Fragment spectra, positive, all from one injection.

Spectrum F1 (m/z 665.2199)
- dominant, above 33% of base peak: 440.1438 [C22H25NaO8+•]
- intermediate, 8-33%: 425.1196 [C21H22NaO8+]; 441.1495; 665.2244 [C33H38NaO13+ precursor]
- minor, below 8%: 217.0475 [C10H10NaO4+]; 401.1212 [C19H22NaO8+]
Annotation: C33H38NaO13+; most likely C33H38O13 as [M+Na]+. No structure assigned. Likely class: Furanoid lignans. RT 4.3 min.
Candidates for C33H38O13 [M+Na]+, with the chance of each: HDPP-syringaresinol, COc1cc(C(=O)C(CO)Oc2c(OC)cc(C3OCC4C(c5cc(OC)c(O)c(OC)c5)OCC34)cc2OC)cc(OC)c1O (in silico) 23% | something else 77%

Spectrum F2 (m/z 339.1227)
- dominant, above 33% of base peak: 137.0598 [C8H9O2+]; 279.1007 [C18H15O3+]; 307.0966 [C19H15O4+]; 339.1226 [C20H19O5+ precursor]
- intermediate, 8-33%: 219.0802 [C16H11O+]; 247.0751 [C17H11O2+]; 264.0771; 277.0855 [C18H13O3+]; 311.1270 [C19H19O4+]; 321.1117 [C20H17O4+]
Annotation: The ion is C20H19O5+. RT 4.3 min.

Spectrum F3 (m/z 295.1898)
- dominant, above 33% of base peak: 235.1692 [C15H23O2+]
- intermediate, 8-33%: 69.0693 [C5H9+]; 81.0690 [C6H9+]; 83.0846 [C6H11+]; 95.0845; 141.0182; 189.1637 [C14H21+]; 217.1589 [C15H21O+]; 277.1801; 295.1907 [C17H27O4+ precursor]
Annotation: Level 3: related to the [M+H-2H2O]+ ion of Canangalia H, COC(=O)C=C(C)CCC1C(C)(O)CCC(O)C1(C)C, with +CH2O2 (+46.0055 Da). Ion formula C17H27O4+. The link is tentative. RT 4.3 min.

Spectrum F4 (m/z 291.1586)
- dominant, above 33% of base peak: 123.0440 [C7H7O2+]; 245.1534 [C16H21O2+]; 291.1585 [C17H23O4+ precursor]
- intermediate, 8-33%: 97.0648 [C6H9O+]; 107.0855 [C8H11+]; 139.0752 [C8H11O2+]; 217.1586 [C15H21O+]; 227.1431 [C16H19O+]; 273.1482 [C17H21O3+]; 273.1842
Annotation: C17H23O4+; most likely C17H22O4 as [M+H]+. No structure assigned. RT 4.3 min.
Candidates for C17H22O4 [M+H]+, with the chance of each: CC1(C(=O)O)CCCC2(C)C3CCC(=O)C=C3C(=O)CC12 11% | something else 89%

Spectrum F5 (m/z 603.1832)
- dominant, above 33% of base peak: 408.1176 [C21H21NaO7+•]; 603.1835 [C31H32NaO11+ precursor]
- intermediate, 8-33%: 187.0365 [C9H8NaO3+]; 189.0524 [C9H10NaO3+]; 201.0520 [C10H10NaO3+]; 378.1067; 393.0942 [C20H18NaO7+]; 409.1227
- minor, below 8%: 375.0836 [C20H16NaO6+]; 390.1090
Annotation: C31H32NaO11+; most likely C31H32O11 as [M+Na]+. No structure assigned. Likely class: 2-arylbenzofuran flavonoids. RT 4.3 min.
Candidates for C31H32O11 [M+Na]+, with the chance of each: COc1cc(C(=O)C(CO)Oc2c(OC)cc(C3Oc4c(OC)cc(C=CC=O)cc4C3CO)cc2OC)ccc1O (in silico) 16% | something else 84%

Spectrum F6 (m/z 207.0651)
- dominant, above 33% of base peak: 164.0467 [C9H8O3+•]; 179.0701 [C10H11O3+]; 207.0651 [C11H11O4+ precursor]
- intermediate, 8-33%: 91.0542 [C7H7+]; 119.0491 [C8H7O+]; 136.0518 [C8H8O2+•]; 147.0440 [C9H7O2+]; 151.0753 [C9H11O2+]; 192.0415 [C10H8O4+•]
- minor, below 8%: 149.0232 [C8H5O3+]
Annotation: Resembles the [M+H-H2O]+ spectrum of 3,4-Dimethoxycinnamic acid (COc1ccc(C=CC(=O)O)cc1OC, m/z 191.0703); the precursor differs by +O. Ion formula C11H11O4+. The link is tentative. RT 4.4 min.

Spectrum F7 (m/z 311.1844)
- dominant, above 33% of base peak: 81.0700 [C6H9+]; 83.0856 [C6H11+]; 95.0855 [C7H11+]; 109.1012 [C8H13+]; 111.0804 [C7H11O+]; 205.1587 [C14H21O+]; 243.1953; 251.1638 [C15H23O3+]; 269.1747 [C15H25O4+]; 293.1750 [C17H25O4+]
Annotation: Ion formula probably C17H27O5+. RT 4.4 min.

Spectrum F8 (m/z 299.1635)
- dominant, above 33% of base peak: 155.0855 [C12H11+]; 253.1591 [C18H21O+]; 299.1642 [C19H23O3+ precursor]
- intermediate, 8-33%: 107.0854 [C8H11+]; 145.1012 [C11H13+]; 209.1324 [C16H17+]; 211.1482 [C16H19+]
- minor, below 8%: 147.0804 [C10H11O+]; 197.0967 [C14H13O+]; 253.1942
Annotation: The ion is C19H23O3+. RT 4.4 min.

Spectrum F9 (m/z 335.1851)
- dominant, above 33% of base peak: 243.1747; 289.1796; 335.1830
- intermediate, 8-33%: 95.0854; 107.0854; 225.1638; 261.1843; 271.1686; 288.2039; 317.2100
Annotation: No annotation. RT 4.5 min.

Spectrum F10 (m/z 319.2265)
- dominant, above 33% of base peak: 255.2105 [C19H27+]; 273.2208 [C19H29O+]; 319.2261 [C20H31O3+ precursor]
- intermediate, 8-33%: 109.1011 [C8H13+]; 123.1167 [C9H15+]; 147.1168 [C11H15+]; 151.1117 [C10H15O+]; 199.1478 [C15H19+]; 274.2241; 301.2155 [C20H29O2+]
Annotation: The ion is C20H31O3+. Likely class: Prenol lipids. RT 4.5 min.

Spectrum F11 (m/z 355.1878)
- dominant, above 33% of base peak: 337.1770 [C20H26NaO3+]; 355.1880 [C20H28NaO4+ precursor]
- intermediate, 8-33%: 338.1806
Annotation: C20H28NaO4+; most likely C20H28O4 as [M+Na]+. No structure assigned. RT 4.6 min.
Candidates for C20H28O4 [M+Na]+, with the chance of each: CC(C)(O)c1ccc2c(c1)C(O)CC1C(C)(C(=O)O)CCCC21C 9% | Horminone, CC(C)C1=C(O)C2=C(C(=O)C1=O)C1(C)CCCC(C)(C)C1CC2O 6% | Jatrointelone L from S.guyanensis, CC1CC2C(CCC3(C)OC3C3=C(C1=O)C(O)C(C)C3=O)C2(C)C 4% | something else 81%

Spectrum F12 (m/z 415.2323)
- dominant, above 33% of base peak: 97.1011 [C7H13+]; 125.0961 [C8H13O+]; 189.1120 [C9H17O4+]
- intermediate, 8-33%: 55.0547 [C4H7+]; 83.0857 [C6H11+]; 107.0855 [C8H11+]; 167.0703 [C9H11O3+]; 171.1013 [C9H15O3+]; 227.1278 [C12H19O4+]; 415.2336 [C21H35O8+ precursor]
Annotation: The ion is C21H35O8+. RT 4.6 min.

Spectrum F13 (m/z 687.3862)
- dominant, above 33% of base peak: 337.1770 [C20H26NaO3+]; 355.1879 [C20H28NaO4+]
- intermediate, 8-33%: 356.1914
- minor, below 8%: 338.1802
Annotation: The ion is C40H56NaO8+. RT 4.6 min.

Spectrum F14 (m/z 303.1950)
- dominant, above 33% of base peak: 257.1898 [C18H25O+]; 303.1948 [C19H27O3+ precursor]
- intermediate, 8-33%: 95.0855 [C7H11+]; 107.0856 [C8H11+]; 109.1014 [C8H13+]; 121.1012 [C9H13+]; 137.0961 [C9H13O+]; 175.0750 [C11H11O2+]; 239.1788 [C18H23+]; 285.1838
Annotation: The ion is C19H27O3+. RT 4.6 min.

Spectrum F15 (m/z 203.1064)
- dominant, above 33% of base peak: 157.1013 [C12H13+]; 188.0832 [C12H12O2+•]; 203.1066 [C13H15O2+ precursor]
- intermediate, 8-33%: 69.0337 [C4H5O+]; 131.0853 [C10H11+]; 143.0856 [C11H11+]; 159.1169 [C12H15+]; 160.0886 [C11H12O+•]; 161.0962 [C11H13O+]; 185.0958 [C13H13O+]
Annotation: The ion is C13H15O2+. RT 4.6 min.

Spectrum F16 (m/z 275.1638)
- dominant, above 33% of base peak: 147.0804 [C10H11O+]; 275.1641 [C17H23O3+ precursor]
- intermediate, 8-33%: 107.0491 [C7H7O+]; 133.0647 [C9H9O+]; 159.0805 [C11H11O+]; 173.0961 [C12H13O+]; 229.1587 [C16H21O+]
- minor, below 8%: 97.0648 [C6H9O+]; 109.1012 [C8H13+]; 121.0647 [C8H9O+]
Annotation: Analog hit: 7-hydroxy-1,4a-dimethyl-9-oxo-7-propan-2-yl-2,3,4,4b,5,6,10,10a-octahydrophenanthrene-1-carboxylic acid | CC(C)C1(O)C=C2C(=O)CC3C(C)(C(=O)O)CCCC3(C)C2CC1 | [M+H-H2O]+ | delta -42.0470 | -C3H6. That gives C17H23O3+. The link is tentative. RT 4.6 min.

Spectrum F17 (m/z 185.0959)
- dominant, above 33% of base peak: 129.0699 [C10H9+]; 185.0961 [C13H13O+ precursor]
- intermediate, 8-33%: 142.0778 [C11H10+•]; 157.1012 [C12H13+]
- minor, below 8%: 84.9597; 93.0698 [C7H9+]; 115.0541 [C9H7+]; 117.0698 [C9H9+]; 128.0622 [C10H8+•]; 143.0861 [C11H11+]
Annotation: The ion is C13H13O+. RT 4.6 min.

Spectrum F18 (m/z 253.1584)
- dominant, above 33% of base peak: 169.1008 [C13H13+]; 171.1169 [C13H15+]; 183.1169 [C14H15+]; 197.1322 [C15H17+]; 211.1483 [C16H19+]; 253.1583 [C18H21O+ precursor]
- intermediate, 8-33%: 95.0856 [C7H11+]; 131.0852 [C10H11+]; 155.0855 [C12H11+]; 157.1013 [C12H13+]
Annotation: The ion is C18H21O+. RT 4.6 min.

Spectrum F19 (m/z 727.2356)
- dominant, above 33% of base peak: 361.1053 [C20H18NaO5+]; 362.1126 [C20H19NaO5+•]; 363.1189; 377.1000 [C20H18NaO6+]; 392.1237 [C21H21NaO6+•]; 727.2336 [C38H40NaO13+ precursor]
- intermediate, 8-33%: 167.0701 [C9H11O3+]; 217.0859 [C13H13O3+]; 339.1222 [C20H19O5+]; 530.1534 [C28H27NaO9+•]
Annotation: C38H40NaO13+; most likely C38H40O13 as [M+Na]+. No structure assigned. RT 4.6 min.

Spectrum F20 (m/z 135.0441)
- dominant, above 33% of base peak: 79.0544 [C6H7+]; 93.0699; 107.0492 [C7H7O+]; 107.0856; 135.0443 [C8H7O2+ precursor]
- intermediate, 8-33%: 55.0184 [C3H3O+]; 67.0546; 91.0543 [C7H7+]
- minor, below 8%: 105.0700; 117.0702
Annotation: The ion is C8H7O2+. Possibly formed in the source. RT 4.7 min.

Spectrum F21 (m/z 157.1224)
- dominant, above 33% of base peak: 55.0548 [C4H7+]; 69.0702 [C5H9+]; 83.0493 [C5H7O+]; 93.0699 [C7H9+]; 97.1012 [C7H13+]; 139.1118 [C9H15O+]
- intermediate, 8-33%: 95.0855 [C7H11+]; 97.0648 [C6H9O+]; 129.0699; 157.1219 [C9H17O2+ precursor]
Annotation: C9H17O2+; most likely C9H16O2 as [M+H]+. No structure assigned. Likely class: Lactones. RT 4.7 min.
Candidates for C9H16O2 [M+H]+, with the chance of each: Delta-nonalactone, CCCCC1CCCC(=O)O1 23% | -Nonanolactone, CCCCCC1CCC(=O)O1 14% | 3-Methyl-4-octanolide, CCCCC1OC(=O)CC1C 5% | 4-Hydroxynonenal, CCCCCC(O)C=CC=O 3% | something else 55%

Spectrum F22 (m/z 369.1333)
- dominant, above 33% of base peak: 337.1069 [C20H17O5+]
- intermediate, 8-33%: 265.0855 [C17H13O3+]; 281.1366; 291.1016 [C19H15O3+]; 309.1115 [C19H17O4+]; 319.0965 [C20H15O4+]; 338.1116; 369.1313 [C21H21O6+ precursor]
- minor, below 8%: 293.0792; 307.0967 [C19H15O4+]
Annotation: The ion is C21H21O6+. RT 4.7 min.

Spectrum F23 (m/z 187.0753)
- dominant, above 33% of base peak: 187.0754 [C12H11O2+ precursor]
- intermediate, 8-33%: 88.0216; 117.0700 [C9H9+]; 131.0856 [C10H11+]; 145.0650 [C10H9O+]; 145.1013; 159.0807 [C11H11O+]; 159.1164
- minor, below 8%: 105.0697 [C8H9+]; 169.1009
Annotation: The ion is C12H11O2+. RT 4.7 min.

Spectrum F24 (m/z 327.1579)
- dominant, above 33% of base peak: 223.1119 [C16H15O+]; 281.1534 [C19H21O2+]; 299.1638 [C19H23O3+]; 327.1576 [C20H23O4+ precursor]
- intermediate, 8-33%: 59.0496 [C3H7O+]; 195.1168 [C15H15+]; 225.1274 [C16H17O+]; 263.1437 [C19H19O+]; 283.1686 [C19H23O2+]
- minor, below 8%: 208.0883
Annotation: The ion is C20H23O4+. RT 4.8 min.
Candidates, with the chance of each: CC12CCCC3(C)C1=C(OC2=O)C(=O)c1cc(C(C)(C)O)ccc13 as [M+H]+ 32% | Cc1c2c3c(cc(=O)c1C)CCC14C(=O)OC(CC1C)C(C2)C34O as [M+H]+ 6% | CC1(C(=O)O)CCCC2(C)C1=C(O)C(=O)c1cc(C(C)(C)O)ccc12 as [M+H-H2O]+ 5% | Cc1cc(=O)c(C)c2c3c1CC1C4CC(C)C(CC2)(C(=O)O4)C31O as [M+H]+ 5% | something else 52%

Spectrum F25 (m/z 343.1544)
- dominant, above 33% of base peak: 279.1375 [C19H19O2+]; 297.1482 [C19H21O3+]; 325.1431 [C20H21O4+]
- intermediate, 8-33%: 281.1528 [C19H21O2+]; 298.1509; 343.1531 [C20H23O5+ precursor]
- minor, below 8%: 163.1117 [C11H15O+]; 251.1426 [C18H19O+]; 300.0997; 325.1087
Annotation: The ion is C20H23O5+. RT 4.8 min.

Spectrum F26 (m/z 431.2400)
- dominant, above 33% of base peak: 371.2202 [C21H32NaO4+]; 431.2423 [C23H36NaO6+ precursor]
- minor, below 8%: 60.0166; 95.0858 [C7H11+]; 141.8238; 201.0299; 353.2051
Annotation: The ion is C23H36NaO6+. RT 4.9 min.

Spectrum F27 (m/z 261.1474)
- dominant, above 33% of base peak: 215.1435 [C15H19O+]; 261.1484 [C16H21O3+ precursor]
- intermediate, 8-33%: 81.0703 [C6H9+]; 93.0700 [C7H9+]; 95.0858 [C7H11+]; 105.0702 [C8H9+]; 107.0856 [C8H11+]; 159.1173 [C12H15+]; 197.1327 [C15H17+]; 214.1681
Annotation: The ion is C16H21O3+. RT 5.0 min.

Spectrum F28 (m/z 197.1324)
- dominant, above 33% of base peak: 197.1326 [C15H17+ precursor]
- intermediate, 8-33%: 91.0542 [C7H7+]; 113.9637; 114.9654; 115.9641; 137.0596; 141.0699 [C11H9+]; 155.0856 [C12H11+]; 169.1014 [C13H13+]; 182.1089 [C14H14+•]
Annotation: The ion is C15H17+. Possibly formed in the source. RT 5.0 min.

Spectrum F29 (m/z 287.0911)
- dominant, above 33% of base peak: 147.0441 [C9H7O2+]; 167.0340 [C8H7O4+]; 287.0912 [C16H15O5+ precursor]
- intermediate, 8-33%: 153.0183; 161.0598
- minor, below 8%: 119.0492 [C8H7O+]; 185.0442; 185.1326; 241.1949; 269.1896
Annotation: Formula C16H14O5, ion [M+H]+. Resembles Sakuranetin (COc1cc(O)c2c(c1)OC(c1ccc(O)cc1)CC2=O) but not peak for peak; possibly an isomer. (Phenylpropanoids and polyketides > Flavonoids). RT 5.0 min.

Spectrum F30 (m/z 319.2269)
- dominant, above 33% of base peak: 175.1117 [C12H15O+]; 187.1118 [C13H15O+]; 233.1173 [C14H17O3+]; 273.1845 [C18H25O2+]; 319.2252 [C20H31O3+ precursor]
- intermediate, 8-33%: 99.0803 [C6H11O+]; 121.1010 [C9H13+]; 255.2110 [C19H27+]; 273.2198; 301.1795
Annotation: The ion is C20H31O3+. RT 5.0 min.

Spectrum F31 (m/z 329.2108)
- dominant, above 33% of base peak: 251.1793 [C19H23+]; 269.1898 [C19H25O+]; 311.2000 [C21H27O2+]; 329.2109 [C21H29O3+ precursor]
- intermediate, 8-33%: 59.0496 [C3H7O+]; 145.1011 [C11H13+]; 155.0855 [C12H11+]; 187.1117; 211.1481 [C16H19+]; 270.1930
Annotation: Level 3: related to the [M+H-H2O]+ ion of 9-hydroxy-7-(2-hydroxypropan-2-yl)-1,4a-dimethyl-2,3,4,9,10,10a-hexahydrophenanthrene-1-carboxylic acid, CC(C)(O)c1ccc2c(c1)C(O)CC1C(C)(C(=O)O)CCCC21C, with +CH2 (+14.0157 Da). That gives C21H29O3+. Suggests one more CH2 (methylated form or homolog). Treat the relationship as a lead only. RT 5.1 min.

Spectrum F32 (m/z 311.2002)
- dominant, above 33% of base peak: 145.1012 [C11H13+]; 236.1559 [C18H20+•]; 251.1793 [C19H23+]; 311.1999 [C21H27O2+ precursor]
- intermediate, 8-33%: 107.0855 [C8H11+]; 195.1168 [C15H15+]; 209.1324 [C16H17+]
- minor, below 8%: 93.0699 [C7H9+]; 157.1013 [C12H13+]; 237.1606
Annotation: The ion is C21H27O2+. Co-elutes with F31, which gives this ion as a fragment: possibly formed in the source. RT 5.1 min.

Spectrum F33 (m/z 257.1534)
- dominant, above 33% of base peak: 211.1481 [C16H19+]; 257.1533 [C17H21O2+ precursor]
- intermediate, 8-33%: 131.0491 [C9H7O+]; 153.0183; 155.0855 [C12H11+]; 169.1007 [C13H13+]; 171.1169 [C13H15+]; 199.1119 [C14H15O+]; 239.1795
- minor, below 8%: 183.1163 [C14H15+]
Annotation: The ion is C17H21O2+. RT 5.1 min.

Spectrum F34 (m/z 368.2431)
- dominant, above 33% of base peak: 95.0856 [C7H11+]; 105.0697 [C8H9+]; 171.1166 [C13H15+]; 173.1326 [C13H17+]; 199.1481 [C15H19+]; 217.1587 [C15H21O+]; 257.1906 [C18H25O+]; 269.1898 [C19H25O+]; 287.2002 [C19H27O2+]
- intermediate, 8-33%: 259.2053 [C18H27O+]
Annotation: C20H34NO5+; most likely C20H30O5 as [M+NH4]+. No structure assigned. RT 5.1 min.

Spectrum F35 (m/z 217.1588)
- dominant, above 33% of base peak: 217.1589 [C15H21O+ precursor]
- intermediate, 8-33%: 93.0335 [C6H5O+]; 109.1012 [C8H13+]; 123.1169 [C9H15+]; 171.1168 [C13H15+]; 199.1479 [C15H19+]
- minor, below 8%: 81.0700 [C6H9+]; 119.0857 [C9H11+]; 143.0853 [C11H11+]; 157.1010 [C12H13+]
Annotation: The ion is C15H21O+. Possibly an in-source product of F34. RT 5.2 min.

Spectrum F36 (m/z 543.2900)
- dominant, above 33% of base peak: 355.1880 [C20H28NaO4+]; 543.2899 [C29H44NaO8+ precursor]
- intermediate, 8-33%: 209.0782 [C9H14NaO4+]; 211.0940 [C9H16NaO4+]
- minor, below 8%: 225.0730 [C9H14NaO5+]
Annotation: C29H44NaO8+; most likely C29H44O8 as [M+Na]+. No structure assigned. RT 5.2 min.

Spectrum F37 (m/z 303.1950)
- dominant, above 33% of base peak: 257.1904 [C18H25O+]; 303.1947 [C19H27O3+ precursor]
- intermediate, 8-33%: 109.1012 [C8H13+]; 121.1011 [C9H13+]; 133.1011 [C10H13+]; 137.0961; 147.1171 [C11H15+]; 149.0962 [C10H13O+]; 159.1170 [C12H15+]; 285.1845 [C19H25O2+]
Annotation: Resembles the [M+H-H2O]+ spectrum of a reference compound (C=C1CCC2C(C)(C(=O)O)CCCC2(C)C1CCC(=CCO)CO, m/z 319.2268); the precursor differs by -CH4. That gives C19H27O3+. The scaffold is a hypothesis. RT 5.2 min.

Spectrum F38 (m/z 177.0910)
- dominant, above 33% of base peak: 177.0910 [C11H13O2+ precursor]
- intermediate, 8-33%: 117.0699 [C9H9+]; 121.0648 [C8H9O+]; 149.0963 [C10H13O+]
- minor, below 8%: 91.0544 [C7H7+]; 93.0699 [C7H9+]; 107.0493 [C7H7O+]; 121.1010 [C9H13+]; 131.0856 [C10H11+]; 145.0285
Annotation: The ion is C11H13O2+. RT 5.2 min.

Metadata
Source given for the study: C57BL/6N
Instrument: Q Exactive
Time: surgery
Extract: methanol-water (1:1)
Latitude and longitude as deposited: 42.06 N, 87.67 W
Material: rodent bedding
Method: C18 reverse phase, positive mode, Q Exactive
Dataset: ONR Primary - Stool
Keywords: sleep, GNPS, ONR, Stool, Metabolomics
